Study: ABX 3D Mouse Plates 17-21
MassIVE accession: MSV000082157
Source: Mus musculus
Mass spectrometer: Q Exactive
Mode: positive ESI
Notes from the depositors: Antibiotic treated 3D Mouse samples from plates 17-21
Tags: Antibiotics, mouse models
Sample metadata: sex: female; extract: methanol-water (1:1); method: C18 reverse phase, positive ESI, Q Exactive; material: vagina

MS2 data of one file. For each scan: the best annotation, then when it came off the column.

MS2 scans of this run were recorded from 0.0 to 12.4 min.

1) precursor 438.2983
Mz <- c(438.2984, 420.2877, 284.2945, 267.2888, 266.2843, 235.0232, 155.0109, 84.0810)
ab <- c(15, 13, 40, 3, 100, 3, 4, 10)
label <- c("C21H45NO6P+ precursor", "C21H43NO5P+ (H2O lost)", "C18H38NO+ (C3H7O5P lost)", NA, "C18H36N+ (C3H9O6P lost)", NA, "C3H8O5P+", "C5H10N+")
ID: LPE O-16:1, C21H44NO6P, [M+H]+ (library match). RT = 6.32 min

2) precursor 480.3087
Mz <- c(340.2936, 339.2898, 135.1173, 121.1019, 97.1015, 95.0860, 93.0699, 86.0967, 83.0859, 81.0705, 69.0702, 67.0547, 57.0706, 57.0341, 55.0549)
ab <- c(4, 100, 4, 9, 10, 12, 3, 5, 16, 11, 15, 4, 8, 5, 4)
label <- c(NA, "C21H39O3+ (C2H8NO4P lost)", NA, "C9H13+", "C7H13+", "C7H11+", NA, NA, "C6H11+", "C6H9+", "C5H9+", "C5H7+", "C4H9+", "C3H5O+", "C4H7+")
ID: LPE 18:1, C23H46NO7P, [M+H]+; lysophosphatidylethanolamine by its class-specific fragments. The chain is known only by its carbons and double bonds. RT = 6.21 min

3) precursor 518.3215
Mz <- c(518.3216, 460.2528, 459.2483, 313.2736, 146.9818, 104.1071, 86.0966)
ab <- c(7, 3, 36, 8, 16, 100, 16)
label <- c("C24H50NNaO7P+ precursor", NA, "C21H41NaO7P+ (C3H9N lost)", "C19H37O3+", "C2H5NaO4P+", "C5H14NO+", "C5H12N+")
ID: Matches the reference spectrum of LPC 16:0: C24H50NO7P, ion [M+Na]+. Compound class: lysophosphatidylcholine. RT = 6.21 min

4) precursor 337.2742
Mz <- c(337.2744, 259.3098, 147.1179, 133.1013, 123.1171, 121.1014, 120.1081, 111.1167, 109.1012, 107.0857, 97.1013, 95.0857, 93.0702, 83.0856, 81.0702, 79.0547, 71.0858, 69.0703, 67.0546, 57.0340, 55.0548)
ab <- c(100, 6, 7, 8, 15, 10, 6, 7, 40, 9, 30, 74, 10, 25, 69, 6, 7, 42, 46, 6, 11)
label <- c("C21H37O3+ precursor", NA, "C11H15+ (C10H22O3 lost)", "C10H13+", "C9H15+", "C9H13+", NA, "C8H15+", "C8H13+", "C8H11+", "C7H13+", "C7H11+", "C7H9+", "C6H11+", "C6H9+", "C6H7+", "C5H11+", "C5H9+", "C5H7+", "C3H5O+", "C4H7+")
ID: Ion formula C21H37O3+; adduct and structure open. (p = 1.00). RT = 7.30 min

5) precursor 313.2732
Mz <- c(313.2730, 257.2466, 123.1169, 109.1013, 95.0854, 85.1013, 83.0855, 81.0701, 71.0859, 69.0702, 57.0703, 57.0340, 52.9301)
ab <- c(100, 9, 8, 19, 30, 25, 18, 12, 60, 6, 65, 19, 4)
label <- c("C19H37O3+ precursor", NA, "C9H15+ (C10H22O3 lost)", "C8H13+", "C7H11+", "C6H13+", "C6H11+", "C6H9+", "C5H11+", "C5H9+", "C4H9+", "C3H5O+", NA)
ID: Ion formula C19H37O3+; adduct and structure open. Class: Glycerolipids. May be an in-source fragment. (p = 1.00). RT = 6.06 min

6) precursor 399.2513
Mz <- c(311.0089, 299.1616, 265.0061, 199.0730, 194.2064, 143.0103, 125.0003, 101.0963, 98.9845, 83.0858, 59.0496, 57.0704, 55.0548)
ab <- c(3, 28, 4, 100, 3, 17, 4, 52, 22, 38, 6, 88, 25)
label <- c(NA, "C12H28O6P+ (C6H12O lost)", NA, "C6H16O5P+", NA, "C2H8O5P+", "C2H6O4P+", "C6H13O+", "H4O4P+", "C6H11+", "C3H7O+", "C4H9+", "C4H7+")
ID: C18H39O7P, seen as [M+H]+; assigned to Tri(butoxyethyl)phosphate, CCCCOCCOP(=O)(OCCOCCCC)OCCOCCCC. Class: Organic phosphoric acids and derivatives. (p = 0.97). RT = 6.52 min.
Candidates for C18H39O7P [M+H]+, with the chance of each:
- Tri(butoxyethyl)phosphate, CCCCOCCOP(=O)(OCCOCCCC)OCCOCCCC (97%)
- other (3%)

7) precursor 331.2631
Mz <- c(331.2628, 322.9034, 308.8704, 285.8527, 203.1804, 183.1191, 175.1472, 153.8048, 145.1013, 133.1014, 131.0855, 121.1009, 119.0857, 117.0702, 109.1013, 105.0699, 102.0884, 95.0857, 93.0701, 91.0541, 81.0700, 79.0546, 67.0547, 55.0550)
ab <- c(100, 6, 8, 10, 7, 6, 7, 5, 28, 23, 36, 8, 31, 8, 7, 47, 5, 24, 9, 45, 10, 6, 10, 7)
label <- c("C22H35O2+ precursor", NA, NA, NA, "C15H23+ (C7H12O2 lost)", NA, "C13H19+ (C9H16O2 lost)", NA, "C11H13+ (C11H22O2 lost)", "C10H13+ (C12H22O2 lost)", "C10H11+", "C9H13+", "C9H11+", "C9H9+", "C8H13+", "C8H9+", NA, "C7H11+", "C7H9+", "C7H7+", "C6H9+", "C6H7+", "C5H7+", "C4H7+")
ID: Ion formula C22H35O2+; adduct and structure open. (p = 1.00). RT = 7.02 min

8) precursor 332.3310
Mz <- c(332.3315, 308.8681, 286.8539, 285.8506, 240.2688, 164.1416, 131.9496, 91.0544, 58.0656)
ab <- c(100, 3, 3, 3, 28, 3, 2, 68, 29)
label <- c("C23H42N+ precursor", NA, NA, NA, "C16H34N+ (C7H8 lost)", NA, NA, "C7H7+", "C3H8N+")
ID: Benzyl-dimethyl-tetradecylammonium, CCCCCCCCCCCCCC[N+](C)(C)Cc1ccccc1 or a close isomer (C23H42N, [M]+). Class: Benzene and substituted derivatives. (p = 0.96). RT = 6.84 min.
Candidates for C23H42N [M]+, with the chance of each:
- Benzyl-dimethyl-tetradecylammonium, CCCCCCCCCCCCCC[N+](C)(C)Cc1ccccc1 (96%)
- other (4%)

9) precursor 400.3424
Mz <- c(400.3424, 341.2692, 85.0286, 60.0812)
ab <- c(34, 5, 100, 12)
label <- c("C23H46NO4+ precursor", "C20H37O4+ (C3H9N lost)", "C4H5O2+", "C3H10N+")
ID: Ion formula C23H46NO4+; adduct and structure open. Class: Fatty Acyls. (p = 1.00). RT = 6.62 min

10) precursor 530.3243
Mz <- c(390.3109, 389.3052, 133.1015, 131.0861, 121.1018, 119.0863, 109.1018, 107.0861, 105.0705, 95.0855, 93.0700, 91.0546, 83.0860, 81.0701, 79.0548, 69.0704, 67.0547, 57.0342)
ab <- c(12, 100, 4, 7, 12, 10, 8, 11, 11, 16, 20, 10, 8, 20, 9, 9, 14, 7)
label <- c(NA, "C25H41O3+ (C2H8NO4P lost)", "C10H13+", "C10H11+", "C9H13+", "C9H11+", "C8H13+", "C8H11+", "C8H9+", "C7H11+", "C7H9+", "C7H7+", "C6H11+", "C6H9+", "C6H7+", "C5H9+", "C5H7+", "C3H5O+")
ID: lysophosphatidylethanolamine; LPE 22:4; C27H48NO7P; [M+H]+. RT = 6.35 min

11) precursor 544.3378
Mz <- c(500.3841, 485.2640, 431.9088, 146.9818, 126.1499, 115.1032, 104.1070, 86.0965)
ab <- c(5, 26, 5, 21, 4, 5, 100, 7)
label <- c(NA, "C23H43NaO7P+ (C3H9N lost)", NA, "C2H5NaO4P+", NA, NA, "C5H14NO+", "C5H12N+")
ID: C26H52NNaO7P+; most likely C26H52NO7P as [M+Na]+. No structure assigned. Class: Glycerophospholipids. (p = 0.97). RT = 6.43 min

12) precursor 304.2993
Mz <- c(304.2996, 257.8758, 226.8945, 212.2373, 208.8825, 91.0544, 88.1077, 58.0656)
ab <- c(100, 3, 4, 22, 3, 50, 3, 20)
label <- c("C21H38N+ precursor", NA, NA, "C14H30N+ (C7H8 lost)", NA, "C7H7+", NA, "C3H8N+")
ID: Benzododecinium, CCCCCCCCCCCC[N+](C)(C)Cc1ccccc1 or a close isomer (C21H38N, [M]+). Class: Benzene and substituted derivatives. (p = 0.96). RT = 6.18 min.
Candidates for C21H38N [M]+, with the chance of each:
- Benzododecinium, CCCCCCCCCCCC[N+](C)(C)Cc1ccccc1 (96%)
- other (4%)

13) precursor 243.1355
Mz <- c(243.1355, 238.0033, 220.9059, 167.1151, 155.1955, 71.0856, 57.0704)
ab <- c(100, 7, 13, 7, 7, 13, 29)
label <- c("C14H20NaO2+ precursor", NA, NA, NA, NA, "C5H11+ (C9H9NaO2 lost)", "C4H9+ (C10H11NaO2 lost)")
ID: Ion formula C14H20NaO2+; adduct and structure open. This ion alone may not settle the call. (p = 0.97). RT = 6.10 min

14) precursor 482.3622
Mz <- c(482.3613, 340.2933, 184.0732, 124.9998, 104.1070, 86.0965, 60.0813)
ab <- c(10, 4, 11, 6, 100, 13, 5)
label <- c("C24H53NO6P+ precursor", NA, "C5H15NO4P+", "C2H6O4P+", "C5H14NO+", "C5H12N+", "C3H10N+")
ID: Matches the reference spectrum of LPC O-16:0: C24H52NO6P, ion [M+H]+. RT = 6.36 min

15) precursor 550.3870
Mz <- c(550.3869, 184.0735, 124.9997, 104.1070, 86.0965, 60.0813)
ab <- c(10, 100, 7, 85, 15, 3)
label <- c("C28H57NO7P+ precursor", "C5H15NO4P+", "C2H6O4P+", "C5H14NO+", "C5H12N+", NA)
ID: Level 3: LPC 20:1 | C28H56NO7P | [M+H]+. Double-bond position and branching are not determined. RT = 6.97 min

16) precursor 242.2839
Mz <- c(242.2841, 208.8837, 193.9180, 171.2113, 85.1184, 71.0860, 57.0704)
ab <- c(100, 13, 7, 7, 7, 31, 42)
label <- c("C16H36N+ precursor", NA, NA, "C12H27+ (C4H9N lost)", NA, "C5H11+ (C11H25N lost)", "C4H9+ (C12H27N lost)")
ID: Ion formula C16H36N+; adduct and structure open. Class: Organonitrogen compounds. (p = 1.00). RT = 6.09 min

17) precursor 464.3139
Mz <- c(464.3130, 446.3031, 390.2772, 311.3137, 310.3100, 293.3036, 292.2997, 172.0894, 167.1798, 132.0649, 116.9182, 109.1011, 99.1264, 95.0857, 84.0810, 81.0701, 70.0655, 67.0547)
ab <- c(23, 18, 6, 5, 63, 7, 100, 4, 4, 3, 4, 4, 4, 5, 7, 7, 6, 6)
label <- c("C23H47NO6P+ precursor", "C23H45NO5P+ (H2O lost)", "C20H41NO4P+ (C3H6O2 lost)", NA, "C20H40NO+ (C3H7O5P lost)", NA, "C20H38N+ (C3H9O6P lost)", NA, "C12H23+", NA, NA, "C8H13+", NA, "C7H11+", "C5H10N+", "C6H9+", "C4H8N+", "C5H7+")
ID: C23H47NO6P+; most likely C23H46NO6P as [M+H]+. No structure assigned. (p = 0.96). RT = 6.48 min.
Candidates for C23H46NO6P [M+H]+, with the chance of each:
- CCCCCC=CCC=CCCCCCCCCNCCOP(=O)(O)OCC(O)CO (in silico) (13%)
- other (87%)

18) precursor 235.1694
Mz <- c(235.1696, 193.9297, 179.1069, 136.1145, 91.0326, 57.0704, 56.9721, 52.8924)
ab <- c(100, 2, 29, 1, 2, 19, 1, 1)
label <- c("C15H23O2+ precursor", NA, "C11H15O2+ (C4H8 lost)", NA, NA, "C4H9+ (C11H14O2 lost)", NA, NA)
ID: C15H23O2+; most likely C15H22O2 as [M+H]+. No structure assigned. (p = 0.97). RT = 6.30 min.
Candidates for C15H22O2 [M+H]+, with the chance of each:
- 3,5-Ditert-butyl-4-hydroxybenzaldehyde, CC(C)(C)c1cc(C=O)cc(C(C)(C)C)c1O (46%)
- 3,5-Di-tert-butylsalicylaldehyde, CC(C)(C)c1cc(C=O)c(O)c(C(C)(C)C)c1 (9%)
- other (45%)

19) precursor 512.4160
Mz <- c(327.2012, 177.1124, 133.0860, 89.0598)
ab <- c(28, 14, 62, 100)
label <- c("C14H31O8+ (C12H27N lost)", "C8H17O4+", "C6H13O3+", "C4H9O2+")
ID: C26H58NO8+; most likely C26H54O8 as [M+NH4]+. No structure assigned. (p = 0.96). RT = 6.95 min.
Candidates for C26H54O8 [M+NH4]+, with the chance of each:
- Dodecylheptaglycol, CCCCCCCCCCCCOCCOCCOCCOCCOCCOCCOCCO (30%)
- CCCCCCCCCCC(C)OCCOCCOCCOCCOCCOCCOCCO (in silico) (5%)
- other (65%)

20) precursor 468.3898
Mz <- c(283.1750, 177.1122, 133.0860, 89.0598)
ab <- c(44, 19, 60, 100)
label <- c("C12H27O7+ (C12H27N lost)", NA, NA, NA)
ID: C24H54NO7+; most likely C24H50O7 as [M+NH4]+. No structure assigned. Class: Organooxygen compounds. (p = 0.90). RT = 6.98 min.
Candidates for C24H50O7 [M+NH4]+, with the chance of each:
- Hexaethylene glycol monododecyl ether, CCCCCCCCCCCCOCCOCCOCCOCCOCCOCCO (15%)
- CCCCCCCCCCC(C)OCCOCCOCCOCCOCCOCCO (in silico) (5%)
- CCCCCCCC(CCCC)OCCOCCOCCOCCOCCOCCO (4%)
- other (76%)

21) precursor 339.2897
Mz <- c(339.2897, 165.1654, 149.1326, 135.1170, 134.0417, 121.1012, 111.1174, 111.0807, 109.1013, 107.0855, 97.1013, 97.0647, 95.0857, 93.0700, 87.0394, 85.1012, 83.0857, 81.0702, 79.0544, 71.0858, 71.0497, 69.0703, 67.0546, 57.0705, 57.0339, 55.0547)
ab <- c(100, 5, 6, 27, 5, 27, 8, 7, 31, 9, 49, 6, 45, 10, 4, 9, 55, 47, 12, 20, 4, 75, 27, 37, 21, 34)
label <- c("C21H39O3+ precursor", NA, "C11H17+ (C10H22O3 lost)", "C10H15+", NA, "C9H13+", "C8H15+", "C7H11O+", "C8H13+", "C8H11+", "C7H13+", "C6H9O+", "C7H11+", "C7H9+", NA, "C6H13+", "C6H11+", "C6H9+", "C6H7+", "C5H11+", "C4H7O+", "C5H9+", "C5H7+", "C4H9+", "C3H5O+", "C4H7+")
ID: Ion formula C21H39O3+; adduct and structure open. (p = 1.00). RT = 6.24 min

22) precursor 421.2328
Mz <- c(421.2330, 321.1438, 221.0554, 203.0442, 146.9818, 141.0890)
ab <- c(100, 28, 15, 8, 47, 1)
label <- c("C18H39NaO7P+ precursor", "C12H27NaO6P+ (C6H12O lost)", "C6H15NaO5P+", "C6H13NaO4P+", "C2H5NaO4P+", NA)
ID: C18H39NaO7P+; most likely C18H39O7P as [M+Na]+. No structure assigned. Class: Organic phosphoric acids and derivatives. (p = 1.00). RT = 6.53 min.
Candidates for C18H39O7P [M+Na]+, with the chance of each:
- Tri(butoxyethyl)phosphate, CCCCOCCOP(=O)(OCCOCCCC)OCCOCCCC (17%)
- other (83%)
